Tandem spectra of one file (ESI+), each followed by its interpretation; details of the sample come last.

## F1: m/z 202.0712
60.0449  3 C2H6NO+ (C6H6O4 lost)
69.0339  3 C4H5O+ (C4H7NO4 lost)
70.0655  26 C4H8N+ (C4H4O5 lost)
72.0811  9 C4H10N+ (C4H2O5 lost)
84.0446  8 C4H6NO+ (C4H6O4 lost)
84.0810  28 C5H10N+ (C3H2O5 lost)
85.0286  3 C4H5O2+ (C4H7NO3 lost)
86.0603  4 C4H8NO+ (C4H4O4 lost)
86.0966  12 C5H12N+ (C3O5 lost)
88.0871  4
97.0285  3 C5H5O2+ (C3H7NO3 lost)
98.0600  3 C5H8NO+ (C3H4O4 lost)
100.0758  20 C5H10NO+ (C3H2O4 lost)
102.0550  19 C4H8NO2+ (C4H4O3 lost)
102.0914  6 C5H12NO+ (C3O4 lost)
114.0551  5 C5H8NO2+ (C3H4O3 lost)
114.0913  3 C6H12NO+ (C2O4 lost)
116.0707  11 C5H10NO2+ (C3H2O3 lost)
120.0114  3
126.0916  3
128.0707  33 C6H10NO2+ (C2H2O3 lost)
129.1022  3
130.0500  5 C5H8NO3+ (C3H4O2 lost)
130.0864  7 C6H12NO2+ (C2O3 lost)
140.0706  3 C7H10NO2+ (CH2O3 lost)
142.0500  8 C6H8NO3+ (C2H4O2 lost)
142.0864  23
143.1180  3
144.0659  4 C6H10NO3+ (C2H2O2 lost)
156.0656  50 C7H10NO3+ (CH2O2 lost)
156.1014  4
157.0700  4
179.9925  5
184.0966  7
185.0904  3
202.0710  100 C8H12NO5+ (precursor)
ID: The ion is C8H12NO5+. Likely class: Carboxylic acids and derivatives. Estimated probability 0.99. Elutes at 0.3 min.

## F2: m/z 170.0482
56.9653  6
70.0655  4 C4H8N+ (H4O4S lost)
72.0447  6 C3H6NO+ (CH6O3S lost)
72.0811  23 C4H10N+ (H2O4S lost)
83.0493  5
84.0446  5 C4H6NO+ (H6O3S lost)
84.0809  8
89.0710  9
90.0914  100 C4H12NO+ (SO3 lost)
91.0946  5
96.0683  4
100.0757  7
100.1121  6
108.0444  12
110.0600  4
110.0713  5
111.0441  6
124.0757  3
125.0710  10
126.0550  15
128.0190  6
128.0706  7
134.0600  5
142.1465  4
146.9940  6
152.0707  50
153.0758  4
170.0481  50 C4H12NO4S+ (precursor)
ID: Ion C4H12NO4S+, likely [M+H]+ of C4H11NO4S; structure open. Likely class: Organic sulfuric acids and derivatives. Estimated probability 0.91. Elutes at 0.3 min.

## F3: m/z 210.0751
56.9653  3
69.0338  3 C4H5O+ (C6H7NO3 lost)
70.0656  6 C4H8N+ (C6H4O4 lost)
72.0448  9 C3H6NO+ (C7H6O3 lost)
72.0811  5
80.0498  3 C5H6N+ (C5H6O4 lost)
81.0337  3 C5H5O+ (C5H7NO3 lost)
84.0446  3 C4H6NO+ (C6H6O3 lost)
84.0810  14
85.0287  4 C4H5O2+ (C6H7NO2 lost)
86.0603  4 C4H8NO+ (C6H4O3 lost)
86.0967  5
87.0442  15 C4H7O2+ (C6H5NO2 lost)
96.0445  13 C5H6NO+ (C5H6O3 lost)
97.0285  4 C5H5O2+ (C5H7NO2 lost)
109.0760  4
110.0601  12 C6H8NO+ (C4H4O3 lost)
120.0809  5 C8H10N+ (C2H2O4 lost)
123.0553  4
124.0394  18 C6H6NO2+ (C4H6O2 lost)
127.0393  4 C6H7O3+ (C4H5NO lost)
127.0865  8
129.1024  3
130.0868  4
137.0710  3
148.0757  4 C9H10NO+ (CH2O3 lost)
151.0867  5
152.0704  5 C8H10NO2+ (C2H2O2 lost)
164.0704  11 C9H10NO2+ (CH2O2 lost)
166.0497  6 C8H8NO3+ (C2H4O lost)
167.0813  3
169.0971  9
183.0767  4
186.9681  6
194.0446  5 C9H8NO4+ (CH4 lost)
210.0763  100 C10H12NO4+ (precursor)
ID: The ion is C10H12NO4+. Estimated probability 0.99. Elutes at 0.3 min.

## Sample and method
Species: Mus musculus
Mass spectrometer: Q Exactive
Preparation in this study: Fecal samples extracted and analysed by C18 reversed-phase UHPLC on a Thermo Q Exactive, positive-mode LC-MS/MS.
Sample: strain: C57BL/6N; latitude and longitude as deposited: 42.06 N, 87.67 W; treatment: control (no sleep disruption); method: C18 RP UHPLC, Q Exactive, positive mode; time: day 4 of sleep disruption; material: feces; medium: regular chow diet
Data set: ONR MouseStudy
Keywords: Sleep Disruption
